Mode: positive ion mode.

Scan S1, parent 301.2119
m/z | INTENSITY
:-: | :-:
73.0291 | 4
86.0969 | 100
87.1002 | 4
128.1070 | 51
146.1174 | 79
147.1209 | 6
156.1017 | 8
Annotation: Ion C15H29N2O4+, likely [M+H]+ of C15H28N2O4; structure open. Likely class: Carboxylic acids and derivatives. Retention 3.8 min.
Peaks:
73.0291 = C3H5O2+
86.0969 = C5H12N+
128.1070 = C7H14NO+
146.1174 = C7H16NO2+
156.1017 = C8H14NO2+

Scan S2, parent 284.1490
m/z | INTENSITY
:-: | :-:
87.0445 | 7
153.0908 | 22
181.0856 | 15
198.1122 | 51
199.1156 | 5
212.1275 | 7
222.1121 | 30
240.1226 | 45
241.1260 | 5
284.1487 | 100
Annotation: Ion C14H22NO5+, likely [M+H]+ of C14H21NO5; structure open. Retention 4.1 min.
Peaks:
87.0445 = C4H7O2+
153.0908 = C9H13O2+
181.0856 = C10H13O3+
198.1122 = C10H16NO3+
222.1121 = C12H16NO3+
240.1226 = C12H18NO4+
284.1487 = precursor

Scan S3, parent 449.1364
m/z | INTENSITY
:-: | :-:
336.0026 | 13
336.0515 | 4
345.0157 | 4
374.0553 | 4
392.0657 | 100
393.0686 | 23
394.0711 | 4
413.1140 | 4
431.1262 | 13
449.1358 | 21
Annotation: Level 4: C17H18ClFN10O2 | [M+H]+. Retention 3.5 min.
Peaks:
392.0657 = C13H10ClFN10O2+•
431.1262 = C17H17ClFN10O+
449.1358 = precursor

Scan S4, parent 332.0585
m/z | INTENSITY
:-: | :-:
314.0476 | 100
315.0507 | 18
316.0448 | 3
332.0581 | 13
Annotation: No confident match or formula. Retention 3.9 min.

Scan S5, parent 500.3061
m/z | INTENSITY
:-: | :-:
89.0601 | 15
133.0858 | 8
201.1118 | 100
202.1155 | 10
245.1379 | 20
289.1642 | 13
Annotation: Ion C22H46NO11+, likely [M+NH4]+ of C22H42O11; structure open. Retention 3.2 min.
Peaks:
89.0601 = C4H9O2+
133.0858 = C6H13O3+
201.1118 = C10H17O4+
245.1379 = C12H21O5+

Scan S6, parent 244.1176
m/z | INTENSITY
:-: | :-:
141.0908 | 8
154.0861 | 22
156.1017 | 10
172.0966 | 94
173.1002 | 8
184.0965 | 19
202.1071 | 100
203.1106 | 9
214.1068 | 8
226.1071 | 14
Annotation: Ion formula C11H18NO5+; adduct and structure open. Retention 2.6 min.
Peaks:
141.0908 = C8H13O2+
154.0861 = C8H12NO2+
156.1017 = C8H14NO2+
172.0966 = C8H14NO3+
184.0965 = C9H14NO3+
202.1071 = C9H16NO4+
214.1068 = C10H16NO4+
226.1071 = C11H16NO4+

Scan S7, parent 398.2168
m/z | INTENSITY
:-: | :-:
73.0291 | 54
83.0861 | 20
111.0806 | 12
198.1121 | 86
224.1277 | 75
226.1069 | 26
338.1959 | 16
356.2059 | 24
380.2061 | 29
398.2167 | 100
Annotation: Ion formula C20H32NO7+; adduct and structure open. Retention 3.1 min.
Peaks:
73.0291 = C3H5O2+
83.0861 = C6H11+
111.0806 = C7H11O+
198.1121 = C10H16NO3+
224.1277 = C12H18NO3+
226.1069 = C11H16NO4+
338.1959 = C18H28NO5+
398.2167 = precursor

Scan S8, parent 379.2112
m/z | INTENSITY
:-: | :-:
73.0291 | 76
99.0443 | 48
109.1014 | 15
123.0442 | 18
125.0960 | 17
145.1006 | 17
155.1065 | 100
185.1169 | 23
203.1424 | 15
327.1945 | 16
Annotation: Ion formula C21H31O6+; adduct and structure open. Retention 2.9 min.
Peaks:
73.0291 = C3H5O2+
99.0443 = C5H7O2+
109.1014 = C8H13+
123.0442 = C7H7O2+
125.0960 = C8H13O+
145.1006 = C11H13+
155.1065 = C9H15O2+
185.1169 = C10H17O3+

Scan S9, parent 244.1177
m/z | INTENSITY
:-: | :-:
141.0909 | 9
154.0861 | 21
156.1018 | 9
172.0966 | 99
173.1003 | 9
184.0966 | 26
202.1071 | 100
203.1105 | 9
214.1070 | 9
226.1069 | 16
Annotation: Ion formula C11H18NO5+; adduct and structure open. Retention 2.6 min.
Peaks:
141.0909 = C8H13O2+
154.0861 = C8H12NO2+
156.1018 = C8H14NO2+
172.0966 = C8H14NO3+
184.0966 = C9H14NO3+
202.1071 = C9H16NO4+
214.1070 = C10H16NO4+
226.1069 = C11H16NO4+

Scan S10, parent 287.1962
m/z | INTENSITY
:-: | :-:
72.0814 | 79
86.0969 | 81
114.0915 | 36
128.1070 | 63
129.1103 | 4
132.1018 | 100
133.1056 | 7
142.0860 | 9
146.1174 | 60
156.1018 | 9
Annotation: Ion C14H27N2O4+, likely [M+H]+ of C14H26N2O4; structure open. Likely class: Carboxylic acids and derivatives. Retention 3.3 min.
Peaks:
72.0814 = C4H10N+
86.0969 = C5H12N+
114.0915 = C6H12NO+
128.1070 = C7H14NO+
132.1018 = C6H14NO2+
142.0860 = C7H12NO2+
146.1174 = C7H16NO2+
156.1018 = C8H14NO2+

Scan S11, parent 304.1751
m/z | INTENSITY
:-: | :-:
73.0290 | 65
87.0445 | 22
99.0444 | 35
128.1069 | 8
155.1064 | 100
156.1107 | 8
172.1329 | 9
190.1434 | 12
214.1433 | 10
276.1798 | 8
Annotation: Ion formula C14H26NO6+; adduct and structure open. Retention 2.9 min.
Peaks:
73.0290 = C3H5O2+
87.0445 = C4H7O2+
99.0444 = C5H7O2+
128.1069 = C7H14NO+
155.1064 = C9H15O2+
172.1329 = C9H18NO2+
190.1434 = C9H20NO3+
214.1433 = C11H20NO3+

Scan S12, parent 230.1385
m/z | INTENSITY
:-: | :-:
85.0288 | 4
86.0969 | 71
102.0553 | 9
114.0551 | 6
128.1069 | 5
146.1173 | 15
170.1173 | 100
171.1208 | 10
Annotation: Ion C11H20NO4+, likely [M+H]+ of C11H19NO4; structure open. Likely class: Carboxylic acids and derivatives. Retention 3.0 min.
Peaks:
86.0969 = C5H12N+
102.0553 = C4H8NO2+
114.0551 = C5H8NO2+
128.1069 = C7H14NO+
146.1173 = C7H16NO2+
170.1173 = C9H16NO2+

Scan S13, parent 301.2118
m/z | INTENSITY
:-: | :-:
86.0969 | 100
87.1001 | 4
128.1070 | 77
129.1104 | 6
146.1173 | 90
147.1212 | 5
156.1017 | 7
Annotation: Ion C15H29N2O4+, likely [M+H]+ of C15H28N2O4; structure open. Likely class: Carboxylic acids and derivatives. Retention 3.7 min.
Peaks:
86.0969 = C5H12N+
128.1070 = C7H14NO+
146.1173 = C7H16NO2+
156.1017 = C8H14NO2+

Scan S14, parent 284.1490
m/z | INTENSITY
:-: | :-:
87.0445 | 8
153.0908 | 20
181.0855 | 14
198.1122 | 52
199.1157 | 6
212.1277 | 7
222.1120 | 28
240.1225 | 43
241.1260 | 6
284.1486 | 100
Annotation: Ion C14H22NO5+, likely [M+H]+ of C14H21NO5; structure open. Retention 4.0 min.
Peaks:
87.0445 = C4H7O2+
153.0908 = C9H13O2+
181.0855 = C10H13O3+
198.1122 = C10H16NO3+
212.1277 = C11H18NO3+
222.1120 = C12H16NO3+
284.1486 = precursor

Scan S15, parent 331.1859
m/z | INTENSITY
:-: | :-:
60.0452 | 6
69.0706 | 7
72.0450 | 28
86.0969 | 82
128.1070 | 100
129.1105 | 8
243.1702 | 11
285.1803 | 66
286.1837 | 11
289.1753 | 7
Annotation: Ion C15H27N2O6+, likely [M+H]+ of C15H26N2O6; structure open. Likely class: Carboxylic acids and derivatives. Retention 3.0 min.
Peaks:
60.0452 = C2H6NO+
69.0706 = C5H9+
72.0450 = C3H6NO+
86.0969 = C5H12N+
128.1070 = C7H14NO+
243.1702 = C12H23N2O3+

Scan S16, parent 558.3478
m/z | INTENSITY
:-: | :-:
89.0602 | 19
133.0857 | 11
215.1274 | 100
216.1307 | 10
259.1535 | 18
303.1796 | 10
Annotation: Ion C25H52NO12+, likely [M+NH4]+ of C25H48O12; structure open. Retention 3.5 min.
Ranked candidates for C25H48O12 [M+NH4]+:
O=C(O)CCCCCCCC(=O)OCCOCCOCCOCCOCCOCCOCCOCCO (in silico): 13%
O=C(CCCCCCCC(=O)OCCOCCOCCOCCO)OCCOCCOCCOCCO (in silico): 9%
none of these: 78%
Peaks:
89.0602 = C4H9O2+
133.0857 = C6H13O3+
215.1274 = C11H19O4+

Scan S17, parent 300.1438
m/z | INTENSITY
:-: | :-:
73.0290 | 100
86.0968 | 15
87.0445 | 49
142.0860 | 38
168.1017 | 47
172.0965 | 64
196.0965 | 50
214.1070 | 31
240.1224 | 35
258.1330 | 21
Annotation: Ion C14H22NO6+, likely [M+H]+ of C14H21NO6; structure open. Retention 2.8 min.
Peaks:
73.0290 = C3H5O2+
86.0968 = C5H12N+
87.0445 = C4H7O2+
142.0860 = C7H12NO2+
168.1017 = C9H14NO2+
172.0965 = C8H14NO3+
196.0965 = C10H14NO3+
214.1070 = C10H16NO4+

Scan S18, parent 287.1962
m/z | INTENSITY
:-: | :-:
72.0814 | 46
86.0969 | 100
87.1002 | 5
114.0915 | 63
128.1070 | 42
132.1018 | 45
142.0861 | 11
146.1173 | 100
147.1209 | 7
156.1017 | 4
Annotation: Ion C14H27N2O4+, likely [M+H]+ of C14H26N2O4; structure open. Likely class: Carboxylic acids and derivatives. Retention 3.3 min.
Peaks:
72.0814 = C4H10N+
86.0969 = C5H12N+
114.0915 = C6H12NO+
128.1070 = C7H14NO+
132.1018 = C6H14NO2+
142.0861 = C7H12NO2+
146.1173 = C7H16NO2+
156.1017 = C8H14NO2+

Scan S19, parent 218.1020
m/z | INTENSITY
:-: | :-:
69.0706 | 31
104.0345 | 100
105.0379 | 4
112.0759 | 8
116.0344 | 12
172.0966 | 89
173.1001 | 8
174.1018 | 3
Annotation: Ion C9H16NO5+, likely [M+H]+ of C9H15NO5; structure open. Likely class: Carboxylic acids and derivatives. Retention 2.5 min.
Ranked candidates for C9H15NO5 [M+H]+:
CCC(C)C(NC(=O)C(=O)OC)C(=O)O (in silico): 17%
none of these: 83%
Peaks:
69.0706 = C5H9+
104.0345 = C3H6NO3+
112.0759 = C6H10NO+
116.0344 = C4H6NO3+
172.0966 = C8H14NO3+

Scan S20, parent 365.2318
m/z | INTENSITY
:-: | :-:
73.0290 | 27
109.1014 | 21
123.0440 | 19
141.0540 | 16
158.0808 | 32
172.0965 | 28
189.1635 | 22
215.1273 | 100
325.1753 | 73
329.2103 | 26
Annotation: Ion C21H33O5+, likely [M+H]+ of C21H32O5; structure open. Retention 3.2 min.
Peaks:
73.0290 = C3H5O2+
109.1014 = C8H13+
123.0440 = C7H7O2+
141.0540 = C7H9O3+
189.1635 = C14H21+
215.1273 = C11H19O4+

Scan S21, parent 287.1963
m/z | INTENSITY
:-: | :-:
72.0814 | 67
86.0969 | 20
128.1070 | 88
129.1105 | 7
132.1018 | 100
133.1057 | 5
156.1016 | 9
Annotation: Ion C14H27N2O4+, likely [M+H]+ of C14H26N2O4; structure open. Likely class: Carboxylic acids and derivatives. Retention 3.2 min.
Peaks:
72.0814 = C4H10N+
86.0969 = C5H12N+
128.1070 = C7H14NO+
132.1018 = C6H14NO2+
156.1016 = C8H14NO2+

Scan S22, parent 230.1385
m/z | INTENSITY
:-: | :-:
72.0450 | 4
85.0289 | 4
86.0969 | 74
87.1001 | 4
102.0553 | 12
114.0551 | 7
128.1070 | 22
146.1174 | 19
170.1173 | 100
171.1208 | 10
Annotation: Ion C11H20NO4+, likely [M+H]+ of C11H19NO4; structure open. Likely class: Carboxylic acids and derivatives. Retention 3.0 min.
Peaks:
72.0450 = C3H6NO+
85.0289 = C4H5O2+
86.0969 = C5H12N+
102.0553 = C4H8NO2+
114.0551 = C5H8NO2+
128.1070 = C7H14NO+
146.1174 = C7H16NO2+
170.1173 = C9H16NO2+

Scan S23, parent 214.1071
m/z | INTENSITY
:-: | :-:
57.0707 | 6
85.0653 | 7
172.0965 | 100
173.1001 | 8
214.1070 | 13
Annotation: Ion formula C10H16NO4+; adduct and structure open. Retention 3.3 min.
Peaks:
57.0707 = C4H9+
85.0653 = C5H9O+
172.0965 = C8H14NO3+
214.1070 = precursor

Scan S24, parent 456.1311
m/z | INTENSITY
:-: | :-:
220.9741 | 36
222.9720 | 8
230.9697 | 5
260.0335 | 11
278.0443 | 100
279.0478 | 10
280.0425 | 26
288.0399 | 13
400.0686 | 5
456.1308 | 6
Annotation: No annotation. Retention 3.4 min.

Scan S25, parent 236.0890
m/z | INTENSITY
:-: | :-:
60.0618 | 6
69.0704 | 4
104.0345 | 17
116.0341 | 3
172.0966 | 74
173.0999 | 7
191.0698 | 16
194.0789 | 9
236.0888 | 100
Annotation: Ion formula C10H15NNaO4+; adduct and structure open. This ion alone may not settle the call. Retention 2.6 min.
Peaks:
69.0704 = C5H9+
104.0345 = C3H6NO3+
172.0966 = C8H14NO3+
194.0789 = C8H13NNaO3+
236.0888 = precursor

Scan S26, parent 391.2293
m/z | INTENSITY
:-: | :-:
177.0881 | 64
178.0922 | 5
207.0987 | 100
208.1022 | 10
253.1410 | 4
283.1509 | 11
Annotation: Level 2: Hexa(methoxymethyl)melamine | C15H30N6O6 | [M+H]+ | COCN(COC)c1nc(N(COC)COC)nc(N(COC)COC)n1. Compound class: Organonitrogen compounds. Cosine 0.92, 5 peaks. Retention 3.7 min.

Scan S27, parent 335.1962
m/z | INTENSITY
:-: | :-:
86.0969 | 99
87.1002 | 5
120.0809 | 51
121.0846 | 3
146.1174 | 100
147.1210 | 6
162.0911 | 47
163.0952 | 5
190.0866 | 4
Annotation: Ion C18H27N2O4+, likely [M+H]+ of C18H26N2O4; structure open. Likely class: Carboxylic acids and derivatives. Retention 4.0 min.
Peaks:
86.0969 = C5H12N+
120.0809 = C8H10N+
146.1174 = C7H16NO2+
162.0911 = C10H12NO+
190.0866 = C11H12NO2+

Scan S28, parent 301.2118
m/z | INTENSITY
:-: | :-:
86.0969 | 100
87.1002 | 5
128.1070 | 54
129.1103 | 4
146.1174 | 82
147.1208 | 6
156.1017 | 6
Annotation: Ion C15H29N2O4+, likely [M+H]+ of C15H28N2O4; structure open. Likely class: Carboxylic acids and derivatives. Retention 3.7 min.
Peaks:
86.0969 = C5H12N+
128.1070 = C7H14NO+
146.1174 = C7H16NO2+
156.1017 = C8H14NO2+

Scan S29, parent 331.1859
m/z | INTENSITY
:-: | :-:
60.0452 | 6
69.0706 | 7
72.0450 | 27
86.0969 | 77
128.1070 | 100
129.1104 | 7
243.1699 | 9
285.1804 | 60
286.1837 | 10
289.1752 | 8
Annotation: Ion C15H27N2O6+, likely [M+H]+ of C15H26N2O6; structure open. Likely class: Carboxylic acids and derivatives. Retention 2.9 min.
Peaks:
60.0452 = C2H6NO+
69.0706 = C5H9+
72.0450 = C3H6NO+
86.0969 = C5H12N+
128.1070 = C7H14NO+
243.1699 = C12H23N2O3+

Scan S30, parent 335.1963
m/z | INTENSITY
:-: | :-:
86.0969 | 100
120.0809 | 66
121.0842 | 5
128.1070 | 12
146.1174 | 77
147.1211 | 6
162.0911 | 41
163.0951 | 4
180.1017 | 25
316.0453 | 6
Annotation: Ion C18H27N2O4+, likely [M+H]+ of C18H26N2O4; structure open. Likely class: Carboxylic acids and derivatives. Retention 3.9 min.
Peaks:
86.0969 = C5H12N+
120.0809 = C8H10N+
128.1070 = C7H14NO+
146.1174 = C7H16NO2+
162.0911 = C10H12NO+
180.1017 = C10H14NO2+

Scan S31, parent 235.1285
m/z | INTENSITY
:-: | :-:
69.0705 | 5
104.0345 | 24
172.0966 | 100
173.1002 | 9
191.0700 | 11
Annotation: Ion C9H19N2O5+, likely [M+NH4]+ of C9H15NO5; structure open. Likely class: Carboxylic acids and derivatives. Retention 2.6 min.
Peaks:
69.0705 = C5H9+
104.0345 = C3H6NO3+
172.0966 = C8H14NO3+

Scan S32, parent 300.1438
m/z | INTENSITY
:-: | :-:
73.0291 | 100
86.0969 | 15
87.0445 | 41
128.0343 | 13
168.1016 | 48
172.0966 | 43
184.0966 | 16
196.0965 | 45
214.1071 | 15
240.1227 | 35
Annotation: Ion C14H22NO6+, likely [M+H]+ of C14H21NO6; structure open. Retention 2.8 min.
Peaks:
73.0291 = C3H5O2+
86.0969 = C5H12N+
87.0445 = C4H7O2+
128.0343 = C5H6NO3+
168.1016 = C9H14NO2+
172.0966 = C8H14NO3+
184.0966 = C9H14NO3+
196.0965 = C10H14NO3+
214.1071 = C10H16NO4+
240.1227 = C12H18NO4+

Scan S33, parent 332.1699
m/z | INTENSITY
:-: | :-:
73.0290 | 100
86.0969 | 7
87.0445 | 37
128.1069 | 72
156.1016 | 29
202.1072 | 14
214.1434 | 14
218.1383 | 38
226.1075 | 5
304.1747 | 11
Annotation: Ion formula C15H26NO7+; adduct and structure open. Retention 3.6 min.
Peaks:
73.0290 = C3H5O2+
86.0969 = C5H12N+
87.0445 = C4H7O2+
128.1069 = C7H14NO+
156.1016 = C8H14NO2+
202.1072 = C9H16NO4+
214.1434 = C11H20NO3+
218.1383 = C10H20NO4+
226.1075 = C11H16NO4+

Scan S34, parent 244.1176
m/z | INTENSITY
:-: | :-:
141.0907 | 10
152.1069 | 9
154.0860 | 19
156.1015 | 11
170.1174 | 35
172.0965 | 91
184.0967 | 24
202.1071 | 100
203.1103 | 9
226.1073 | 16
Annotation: Ion formula C11H18NO5+; adduct and structure open. Retention 2.7 min.
Peaks:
141.0907 = C8H13O2+
152.1069 = C9H14NO+
154.0860 = C8H12NO2+
156.1015 = C8H14NO2+
170.1174 = C9H16NO2+
172.0965 = C8H14NO3+
184.0967 = C9H14NO3+
202.1071 = C9H16NO4+
226.1073 = C11H16NO4+

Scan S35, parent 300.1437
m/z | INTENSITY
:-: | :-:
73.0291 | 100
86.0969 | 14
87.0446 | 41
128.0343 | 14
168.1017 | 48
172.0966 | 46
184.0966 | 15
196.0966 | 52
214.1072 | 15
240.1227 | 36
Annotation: Ion C14H22NO6+, likely [M+H]+ of C14H21NO6; structure open. Retention 2.7 min.
Peaks:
73.0291 = C3H5O2+
86.0969 = C5H12N+
87.0446 = C4H7O2+
128.0343 = C5H6NO3+
168.1017 = C9H14NO2+
172.0966 = C8H14NO3+
184.0966 = C9H14NO3+
196.0966 = C10H14NO3+
214.1072 = C10H16NO4+
240.1227 = C12H18NO4+

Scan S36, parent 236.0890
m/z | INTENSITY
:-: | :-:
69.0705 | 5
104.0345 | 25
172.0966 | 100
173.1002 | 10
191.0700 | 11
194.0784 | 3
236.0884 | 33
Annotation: Ion formula C10H15NNaO4+; adduct and structure open. This ion alone may not settle the call. Retention 2.6 min.
Peaks:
69.0705 = C5H9+
104.0345 = C3H6NO3+
172.0966 = C8H14NO3+
236.0884 = precursor

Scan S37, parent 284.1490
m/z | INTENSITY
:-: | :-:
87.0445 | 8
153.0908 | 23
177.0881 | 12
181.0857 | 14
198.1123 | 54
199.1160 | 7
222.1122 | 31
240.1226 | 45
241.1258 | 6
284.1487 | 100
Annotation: Ion C14H22NO5+, likely [M+H]+ of C14H21NO5; structure open. Retention 3.9 min.
Peaks:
87.0445 = C4H7O2+
153.0908 = C9H13O2+
181.0857 = C10H13O3+
198.1123 = C10H16NO3+
222.1122 = C12H16NO3+
240.1226 = C12H18NO4+
284.1487 = precursor

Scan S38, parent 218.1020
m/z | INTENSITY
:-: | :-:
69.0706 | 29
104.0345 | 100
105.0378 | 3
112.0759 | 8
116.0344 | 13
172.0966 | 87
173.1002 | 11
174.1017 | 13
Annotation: Ion C9H16NO5+, likely [M+H]+ of C9H15NO5; structure open. Likely class: Carboxylic acids and derivatives. Retention 2.6 min.
Ranked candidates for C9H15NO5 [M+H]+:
2-[(2-carboxyacetyl)amino]-3-methylpentanoic acid, CCC(C)C(NC(=O)CC(=O)O)C(=O)O (in silico): 19%
none of these: 81%
Peaks:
69.0706 = C5H9+
104.0345 = C3H6NO3+
112.0759 = C6H10NO+
116.0344 = C4H6NO3+
172.0966 = C8H14NO3+

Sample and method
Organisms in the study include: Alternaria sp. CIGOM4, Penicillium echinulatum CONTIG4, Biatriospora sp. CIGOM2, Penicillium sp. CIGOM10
Instrument: Q Exactive Plus
Study design: Fungal strains from deep-sea sediments of the Gulf of Mexico were grown on rice medium under different temperature and light conditions (OSMAC) to explore chemical diversity and antimicrobial potential. Extracts were profiled by LC-MS/MS and molecular networking.
Run details: extract: methanol-chloroform 1:1, defatted with hexane; material: fungal solid rice culture extract
Data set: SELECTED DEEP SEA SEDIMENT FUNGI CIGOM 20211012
